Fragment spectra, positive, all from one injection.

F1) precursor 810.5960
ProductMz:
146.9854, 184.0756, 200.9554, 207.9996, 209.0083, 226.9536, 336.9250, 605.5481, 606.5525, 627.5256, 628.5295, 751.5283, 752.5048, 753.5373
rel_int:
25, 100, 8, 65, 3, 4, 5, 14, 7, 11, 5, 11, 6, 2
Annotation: Ion formula C44H86NNaO8P+; adduct and structure open. RT = 731 s.
Peak assignments: 751.5283 = C41H77NaO8P+; 200.9554 = C4H3NaO6P+; 184.0756 = C12H10NO+; 146.9854 = C4H4O4P+

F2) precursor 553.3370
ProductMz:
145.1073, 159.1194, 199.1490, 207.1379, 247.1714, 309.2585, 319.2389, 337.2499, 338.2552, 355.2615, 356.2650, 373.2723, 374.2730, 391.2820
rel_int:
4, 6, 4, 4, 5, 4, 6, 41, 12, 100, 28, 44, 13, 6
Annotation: Ion formula C30H49O9+; adduct and structure open. RT = 276 s.
Peak assignments: 391.2820 = C24H39O4+; 373.2723 = C24H37O3+; 355.2615 = C24H35O2+; 247.1714 = C16H23O2+

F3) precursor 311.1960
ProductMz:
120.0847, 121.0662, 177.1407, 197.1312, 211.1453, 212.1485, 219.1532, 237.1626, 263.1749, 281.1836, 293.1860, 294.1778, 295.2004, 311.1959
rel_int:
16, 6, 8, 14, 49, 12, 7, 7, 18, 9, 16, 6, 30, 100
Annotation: Ion formula probably C16H27N2O4+. RT = 183 s.
Peak assignments: 311.1959 = C16H27N2O4+ precursor; 293.1860 = C16H25N2O3+; 281.1836 = C15H25N2O3+; 263.1749 = C15H23N2O2+; 211.1453 = C11H19N2O2+; 197.1312 = C15H17+; 121.0662 = C8H9O+

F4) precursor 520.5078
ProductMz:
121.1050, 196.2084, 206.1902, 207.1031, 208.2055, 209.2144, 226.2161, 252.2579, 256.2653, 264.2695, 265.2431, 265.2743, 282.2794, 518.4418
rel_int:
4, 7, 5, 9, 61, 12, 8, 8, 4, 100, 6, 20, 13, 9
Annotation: Cer 34:1;O2, C34H67NO3, [M+H-H2O]+; ceramide by its class-specific fragments. Sum composition; the individual chains are not resolved. RT = 564 s.
Peak assignments: 282.2794 = C18H36NO+; 264.2695 = C18H34N+; 256.2653 = C16H34NO+; 226.2161 = C14H28NO+; 208.2055 = C14H26N+; 206.1902 = C14H24N+

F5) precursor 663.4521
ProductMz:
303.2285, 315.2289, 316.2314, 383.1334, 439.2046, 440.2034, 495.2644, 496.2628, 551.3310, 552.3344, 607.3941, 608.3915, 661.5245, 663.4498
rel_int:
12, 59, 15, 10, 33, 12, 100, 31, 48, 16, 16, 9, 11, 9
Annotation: Likely formula C42H63O4P ([M+H]+, ion C42H64O4P+). RT = 590 s.
Ranked candidates for C42H63O4P [M+H]+: Tris(2,4-di-tert-butylphenyl)phosphate, CC(C)(C)c1ccc(OP(=O)(Oc2ccc(C(C)(C)C)cc2C(C)(C)C)Oc2ccc(C(C)(C)C)cc2C(C)(C)C)c(C(C)(C)C)c1: 34%; tris(2,6-ditert-butylphenyl) phosphate, CC(C)(C)c1cccc(C(C)(C)C)c1OP(=O)(Oc1c(C(C)(C)C)cccc1C(C)(C)C)Oc1c(C(C)(C)C)cccc1C(C)(C)C: 7%; tris(2,3-ditert-butylphenyl) phosphate, CC(C)(C)c1cccc(OP(=O)(Oc2cccc(C(C)(C)C)c2C(C)(C)C)Oc2cccc(C(C)(C)C)c2C(C)(C)C)c1C(C)(C)C: 5%; tris(2,5-ditert-butylphenyl) phosphate, CC(C)(C)c1ccc(C(C)(C)C)c(OP(=O)(Oc2cc(C(C)(C)C)ccc2C(C)(C)C)Oc2cc(C(C)(C)C)ccc2C(C)(C)C)c1: 5%; CC(C)(C)c1cc(OP(=O)(Oc2ccc(C(C)(C)C)cc2C(C)(C)C)Oc2ccc(C(C)(C)C)cc2C(C)(C)C)cc(C(C)(C)C)c1: 3%; other: 46%
Peak assignments: 663.4498 = C42H64O4P+ precursor; 607.3941 = C38H56O4P+; 551.3310 = C34H48O4P+; 495.2644 = C30H40O4P+; 439.2046 = C26H32O4P+

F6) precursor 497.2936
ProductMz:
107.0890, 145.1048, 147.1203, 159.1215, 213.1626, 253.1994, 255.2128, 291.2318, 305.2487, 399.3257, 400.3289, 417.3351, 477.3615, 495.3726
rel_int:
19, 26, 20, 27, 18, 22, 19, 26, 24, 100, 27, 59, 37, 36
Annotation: 5b-Cyprinol sulfate, CC(CCCC(CO)COS(=O)(=O)O)C1CCC2C3C(O)CC4CC(O)CCC4(C)C3CC(O)C12C or a close isomer (C27H48O8S, [M+H-2H2O]+). Class: Steroids and steroid derivatives. RT = 291 s.
Ranked candidates for C27H48O8S [M+H-2H2O]+: 5b-Cyprinol sulfate, CC(CCCC(CO)COS(=O)(=O)O)C1CCC2C3C(O)CC4CC(O)CCC4(C)C3CC(O)C12C: 28%; other: 72%
Peak assignments: 417.3351 = C27H45O3+; 399.3257 = C27H43O2+; 291.2318 = C19H31O2+; 253.1994 = C16H29S+; 213.1626 = C16H21+; 159.1215 = C9H19S+; 147.1203 = C8H19S+; 145.1048 = C8H17S+

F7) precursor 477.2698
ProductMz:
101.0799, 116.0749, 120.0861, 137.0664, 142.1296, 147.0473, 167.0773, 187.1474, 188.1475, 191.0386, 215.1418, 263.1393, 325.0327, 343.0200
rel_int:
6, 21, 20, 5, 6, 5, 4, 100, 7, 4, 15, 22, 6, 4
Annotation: Likely formula C24H36N4O6 ([M+H]+, ion C24H37N4O6+). Class: Polypeptides. RT = 198 s.
Ranked candidates for C24H36N4O6 [M+H]+: CCC(C)C(NC(=O)C(N)C(C)O)C(=O)NC(Cc1ccccc1)C(=O)N1CCCC1C(=O)O (in silico): 13%; CC(C)CC(NC(=O)C(N)C(C)O)C(=O)NC(Cc1ccccc1)C(=O)N1CCCC1C(=O)O (in silico): 8%; other: 79%
Peak assignments: 263.1393 = C14H19N2O3+; 215.1418 = C15H19O+; 187.1474 = C14H19+

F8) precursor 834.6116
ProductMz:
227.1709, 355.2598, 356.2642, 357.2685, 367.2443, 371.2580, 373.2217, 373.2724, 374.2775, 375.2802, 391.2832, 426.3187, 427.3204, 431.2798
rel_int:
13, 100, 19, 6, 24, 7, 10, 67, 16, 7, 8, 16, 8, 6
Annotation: Ion formula probably C48H84NO10+. This ion alone may not settle the call. RT = 299 s.
Peak assignments: 431.2798 = C26H39O5+; 391.2832 = C24H39O4+; 373.2724 = C24H37O3+; 373.2217 = C19H33O7+; 371.2580 = C24H35O3+; 355.2598 = C24H35O2+

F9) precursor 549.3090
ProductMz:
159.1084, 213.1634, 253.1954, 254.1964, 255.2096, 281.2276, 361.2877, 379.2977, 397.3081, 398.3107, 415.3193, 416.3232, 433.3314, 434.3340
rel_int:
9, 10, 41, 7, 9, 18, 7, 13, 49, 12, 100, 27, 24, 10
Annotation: Likely formula C27H48O9S ([M+H]+, ion C27H49O9S+). RT = 267 s.
Ranked candidates for C27H48O9S [M+H]+: 5beta-scymnol sulfate, CC(CCC(O)C(CO)COS(=O)(=O)O)C1CCC2C3C(O)CC4CC(O)CCC4(C)C3CC(O)C12C: 30%; other: 70%
Peak assignments: 433.3314 = C24H49O4S+; 415.3193 = C24H47O3S+; 255.2096 = C19H27+; 253.1954 = C19H25+; 213.1634 = C16H21+

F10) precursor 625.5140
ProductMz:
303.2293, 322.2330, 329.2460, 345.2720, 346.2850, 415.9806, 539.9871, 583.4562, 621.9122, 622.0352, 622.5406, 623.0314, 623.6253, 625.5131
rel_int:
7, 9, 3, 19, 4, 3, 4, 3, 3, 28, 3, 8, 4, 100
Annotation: Not annotated. RT = 637 s

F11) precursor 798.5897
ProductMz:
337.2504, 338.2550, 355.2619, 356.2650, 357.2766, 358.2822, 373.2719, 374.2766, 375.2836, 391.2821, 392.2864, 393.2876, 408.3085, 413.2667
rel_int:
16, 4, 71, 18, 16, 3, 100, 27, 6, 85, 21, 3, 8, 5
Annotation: Ion formula C48H80NO8+; adduct and structure open. This ion alone may not settle the call. RT = 317 s.
Peak assignments: 413.2667 = C26H37O4+; 408.3085 = C24H42NO4+; 391.2821 = C24H39O4+; 373.2719 = C24H37O3+; 357.2766 = C24H37O2+; 355.2619 = C24H35O2+; 337.2504 = C24H33O+

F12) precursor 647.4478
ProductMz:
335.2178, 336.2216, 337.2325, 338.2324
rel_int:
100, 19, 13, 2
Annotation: Ion formula C36H64NaO8+; adduct and structure open. RT = 328 s.
Peak assignments: 337.2325 = C18H34NaO4+

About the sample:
Source given for the study: animalia
Instrument: maXis
Preparation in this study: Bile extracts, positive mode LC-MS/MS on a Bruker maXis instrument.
Method: positive mode LC-MS/MS, maXis
Material: bile
Dataset: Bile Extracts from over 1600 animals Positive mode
